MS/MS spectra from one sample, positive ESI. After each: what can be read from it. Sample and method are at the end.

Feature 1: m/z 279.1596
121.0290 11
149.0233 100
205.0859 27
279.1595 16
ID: C16H23O4+; most likely C16H22O4 as [M+H]+. No structure assigned. Likely class: Benzene and substituted derivatives. Elutes at 2.4 min.
Chance of each structure for C16H22O4 [M+H]+: Octyl hydrogen phthalate, CCCCCCCCOC(=O)c1ccccc1C(=O)O (0.44) | Dibutyl phthalate, CCCCOC(=O)c1ccccc1C(=O)OCCCC (0.09) | Butyl isobutyl phthalate, CCCCOC(=O)c1ccccc1C(=O)OCC(C)C (0.06) | Diisobutyl phthalate, CC(C)COC(=O)c1ccccc1C(=O)OCC(C)C (0.04) | 2-(5-methylheptoxycarbonyl)benzoic acid, CCC(C)CCCCOC(=O)c1ccccc1C(=O)O (0.04) | other (0.33)

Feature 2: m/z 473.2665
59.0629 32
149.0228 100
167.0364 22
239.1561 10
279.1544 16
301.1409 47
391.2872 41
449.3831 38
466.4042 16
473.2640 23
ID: No annotation. Elutes at 3.1 min.

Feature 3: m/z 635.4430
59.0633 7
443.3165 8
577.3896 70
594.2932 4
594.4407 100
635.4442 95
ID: No confident match or formula. Elutes at 4.4 min.

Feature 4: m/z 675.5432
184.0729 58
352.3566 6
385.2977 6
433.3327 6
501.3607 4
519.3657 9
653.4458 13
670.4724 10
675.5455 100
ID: Level 3: SM 32:1;O2 | C37H75N2O6P | [M+H]+. Elutes at 5.1 min.

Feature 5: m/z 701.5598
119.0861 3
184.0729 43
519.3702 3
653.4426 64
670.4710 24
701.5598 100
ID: SM 34:2;O2, C39H77N2O6P, [M+H]+; sphingomyelin by its class-specific fragments. Sum composition; the individual chains are not resolved. Elutes at 5.3 min.

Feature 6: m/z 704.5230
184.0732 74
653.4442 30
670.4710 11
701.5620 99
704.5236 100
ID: [M+H]+ of PC 30:1, C38H74NO8P (rule-based lipid annotation). Sum composition; the individual chains are not resolved. Elutes at 5.3 min.

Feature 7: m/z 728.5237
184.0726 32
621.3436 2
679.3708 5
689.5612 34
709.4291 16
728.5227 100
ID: [M+H]+ of PC 32:3, C40H74NO8P (rule-based lipid annotation). Only the total of carbons and double bonds is known. Elutes at 5.4 min.

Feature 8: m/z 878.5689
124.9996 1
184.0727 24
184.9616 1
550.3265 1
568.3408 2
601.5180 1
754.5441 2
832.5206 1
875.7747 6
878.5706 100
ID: PC 44:12, C52H80NO8P, [M+H]+; phosphatidylcholine by its class-specific fragments. Elutes at 5.4 min.

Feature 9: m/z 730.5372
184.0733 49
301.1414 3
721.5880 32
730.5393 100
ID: Fragments are those of a phosphatidylcholine. Mass fits PC 32:2, C40H76NO8P, as [M+H]+. Elutes at 5.5 min.

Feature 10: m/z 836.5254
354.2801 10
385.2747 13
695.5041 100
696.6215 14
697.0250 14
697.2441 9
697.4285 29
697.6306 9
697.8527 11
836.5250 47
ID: Fragments are those of a phosphatidylethanolamine. Mass fits PE 44:12, C49H74NO8P, as [M+H]+. Elutes at 5.6 min.

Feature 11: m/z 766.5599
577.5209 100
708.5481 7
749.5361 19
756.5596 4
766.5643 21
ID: Level 3: PG 34:1 | C40H77O10P | [M+NH4]+. Elutes at 5.8 min.

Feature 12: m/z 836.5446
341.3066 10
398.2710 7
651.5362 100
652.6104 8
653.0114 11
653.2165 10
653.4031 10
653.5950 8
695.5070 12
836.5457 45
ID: phosphatidylserine; PS 40:6; C46H78NO10P; [M+H]+. Only the total of carbons and double bonds is known. Elutes at 5.8 min.

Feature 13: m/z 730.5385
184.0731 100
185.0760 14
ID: PC 32:2, C40H76NO8P, [M+H]+; phosphatidylcholine by its class-specific fragments. Only the total of carbons and double bonds is known. Elutes at 5.9 min.

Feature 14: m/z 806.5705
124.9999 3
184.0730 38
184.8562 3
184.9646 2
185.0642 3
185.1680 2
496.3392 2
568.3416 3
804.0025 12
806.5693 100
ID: PC 38:6, C46H80NO8P, [M+H]+; phosphatidylcholine by its class-specific fragments. Elutes at 6.0 min.

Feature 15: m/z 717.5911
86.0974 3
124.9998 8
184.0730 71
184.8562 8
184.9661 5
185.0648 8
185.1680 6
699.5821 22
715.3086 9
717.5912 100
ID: Lipid: SM 35:1;O2 (C40H81N2O6P, [M+H]+). Only the total of carbons and double bonds is known. Elutes at 6.1 min.

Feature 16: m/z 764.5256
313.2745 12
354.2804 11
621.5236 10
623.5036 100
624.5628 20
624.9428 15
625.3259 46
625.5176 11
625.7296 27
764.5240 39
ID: phosphatidylethanolamine; PE 38:6; C43H74NO8P; [M+H]+. Only the total of carbons and double bonds is known. Elutes at 6.2 min.

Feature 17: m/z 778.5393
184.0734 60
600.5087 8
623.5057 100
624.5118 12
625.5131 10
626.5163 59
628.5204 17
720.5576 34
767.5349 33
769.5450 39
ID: Lipid: PC 36:6 (C44H76NO8P, [M+H]+). Only the total of carbons and double bonds is known. Elutes at 6.2 min.

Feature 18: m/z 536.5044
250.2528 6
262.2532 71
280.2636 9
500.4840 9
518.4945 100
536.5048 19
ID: C34H66NO3+; most likely C34H65NO3 as [M+H]+. No structure assigned. Likely class: Sphingolipids. Elutes at 6.3 min.

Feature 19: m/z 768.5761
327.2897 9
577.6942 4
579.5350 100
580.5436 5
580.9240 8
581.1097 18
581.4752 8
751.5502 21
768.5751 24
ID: Level 3: PG 34:0 | C40H79O10P | [M+NH4]+. Elutes at 6.3 min.

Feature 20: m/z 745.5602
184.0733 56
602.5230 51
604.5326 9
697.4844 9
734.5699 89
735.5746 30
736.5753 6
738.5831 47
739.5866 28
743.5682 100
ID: No annotation. Elutes at 6.5 min.

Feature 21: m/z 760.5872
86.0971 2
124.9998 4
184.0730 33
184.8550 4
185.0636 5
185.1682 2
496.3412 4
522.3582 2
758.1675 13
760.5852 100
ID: Lipid: PC 34:1 (C42H82NO8P, [M+H]+). Only the total of carbons and double bonds is known. Elutes at 6.5 min.

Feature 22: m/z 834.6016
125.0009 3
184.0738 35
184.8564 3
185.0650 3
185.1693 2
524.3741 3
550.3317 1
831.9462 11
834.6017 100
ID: Lipid: PC 40:6 (C48H84NO8P, [M+H]+). Only the total of carbons and double bonds is known. Elutes at 6.7 min.

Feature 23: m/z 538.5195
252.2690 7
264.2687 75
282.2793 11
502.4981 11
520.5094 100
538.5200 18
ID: ceramide; Cer 18:1;O2/16:0; C34H67NO3; [M+H]+. Double-bond positions are not determined. Elutes at 6.8 min.

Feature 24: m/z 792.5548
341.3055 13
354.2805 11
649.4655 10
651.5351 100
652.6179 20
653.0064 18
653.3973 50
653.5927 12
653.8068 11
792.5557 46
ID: Lipid: PE 40:6 (C45H78NO8P, [M+H]+). Sum composition; the individual chains are not resolved. Elutes at 6.8 min.

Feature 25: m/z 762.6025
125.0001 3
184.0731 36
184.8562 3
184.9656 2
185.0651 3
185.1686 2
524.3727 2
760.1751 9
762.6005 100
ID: Level 3: PC 34:0 | C42H84NO8P | [M+H]+. Only the total of carbons and double bonds is known. Elutes at 7.0 min.

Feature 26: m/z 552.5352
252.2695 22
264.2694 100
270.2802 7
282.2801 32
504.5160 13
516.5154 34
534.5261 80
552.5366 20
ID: Lipid: Cer 18:1;O2/17:0 (C35H69NO3, [M+H]+). Double-bond positions are not determined. Elutes at 7.1 min.

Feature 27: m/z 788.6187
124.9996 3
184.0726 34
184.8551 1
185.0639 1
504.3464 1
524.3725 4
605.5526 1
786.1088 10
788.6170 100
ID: PC 36:1, C44H86NO8P, [M+H]+; phosphatidylcholine by its class-specific fragments. Elutes at 7.2 min.

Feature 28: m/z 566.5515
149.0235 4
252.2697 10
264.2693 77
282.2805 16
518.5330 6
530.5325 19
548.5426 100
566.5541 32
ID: Level 3: Cer 18:1;O2/18:0 | C36H71NO3 | [M+H]+. Elutes at 7.4 min.

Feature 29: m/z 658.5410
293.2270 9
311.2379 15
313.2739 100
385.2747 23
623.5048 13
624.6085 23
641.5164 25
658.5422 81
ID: Level 3: DG 16:0_22:6 | C41H68O5 | [M+NH4]+. Elutes at 7.4 min.

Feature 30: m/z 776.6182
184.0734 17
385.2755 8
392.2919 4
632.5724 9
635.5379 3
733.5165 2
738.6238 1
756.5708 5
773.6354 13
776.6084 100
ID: phosphatidylcholine; PC 35:0; C43H86NO8P; [M+H]+. Only the total of carbons and double bonds is known. Elutes at 7.4 min.

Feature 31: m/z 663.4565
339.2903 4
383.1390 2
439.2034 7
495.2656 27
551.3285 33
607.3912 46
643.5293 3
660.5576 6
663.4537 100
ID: C42H63O4P, [M+H]+: Tris(2,4-di-tert-butylphenyl)phosphate or an isomer (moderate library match). CC(C)(C)c1ccc(OP(=O)(Oc2ccc(C(C)(C)C)cc2C(C)(C)C)Oc2ccc(C(C)(C)C)cc2C(C)(C)C)c(C(C)(C)C)c1. Belongs to Organic acids and derivatives > Organic phosphoric acids and derivatives. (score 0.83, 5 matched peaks). Elutes at 7.6 min.

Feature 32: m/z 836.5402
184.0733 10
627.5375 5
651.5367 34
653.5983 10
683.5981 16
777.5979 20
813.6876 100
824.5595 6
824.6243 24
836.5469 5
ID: Lipid: PS 40:6 (C46H78NO10P, [M+H]+). Only the total of carbons and double bonds is known. Elutes at 7.8 min.

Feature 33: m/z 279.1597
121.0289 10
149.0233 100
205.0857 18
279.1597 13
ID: C16H23O4+; most likely C16H22O4 as [M+H]+. No structure assigned. Likely class: Benzene and substituted derivatives. Elutes at 7.8 min.
Chance of each structure for C16H22O4 [M+H]+: Octyl hydrogen phthalate, CCCCCCCCOC(=O)c1ccccc1C(=O)O (0.30) | Dibutyl phthalate, CCCCOC(=O)c1ccccc1C(=O)OCCCC (0.12) | Diisobutyl phthalate, CC(C)COC(=O)c1ccccc1C(=O)OCC(C)C (0.04) | Butyl isobutyl phthalate, CCCCOC(=O)c1ccccc1C(=O)OCC(C)C (0.04) | other (0.50)

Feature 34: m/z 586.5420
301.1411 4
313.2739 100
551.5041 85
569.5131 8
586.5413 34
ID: Head-group and chain ions give diacylglycerol: DG 16:0_16:0, C35H68O5, [M+NH4]+. Branching and the place of the chain on the backbone are not determined. Elutes at 7.8 min.

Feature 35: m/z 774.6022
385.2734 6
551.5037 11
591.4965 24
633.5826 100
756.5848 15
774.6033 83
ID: phosphatidylethanolamine; PE 38:1; C43H84NO8P; [M+H]+. Elutes at 7.8 min.

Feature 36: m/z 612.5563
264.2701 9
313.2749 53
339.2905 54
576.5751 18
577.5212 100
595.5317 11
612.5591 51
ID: Level 3: DG 16:0_18:1 | C37H70O5 | [M+NH4]+. Chain lengths come from the fragments; sn-positions and double-bond positions are open. Elutes at 7.9 min.

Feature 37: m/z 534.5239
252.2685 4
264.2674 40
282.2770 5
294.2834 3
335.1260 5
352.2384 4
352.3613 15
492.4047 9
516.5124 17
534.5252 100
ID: The ion is C35H68NO2+. Likely class: Sphingolipids. Elutes at 8.5 min.

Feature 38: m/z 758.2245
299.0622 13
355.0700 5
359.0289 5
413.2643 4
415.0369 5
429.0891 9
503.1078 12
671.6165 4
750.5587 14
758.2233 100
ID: Not annotated. Elutes at 8.5 min.

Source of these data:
Species: Mus musculus
Time: 1 year old
Genotype: Abca1/Abcg1 double knockout, rod specific
Material: retinal tissue
Project: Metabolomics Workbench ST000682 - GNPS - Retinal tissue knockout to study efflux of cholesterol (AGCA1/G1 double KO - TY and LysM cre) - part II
Tags: Metabolomics Workbench, ST000682, MS analysis
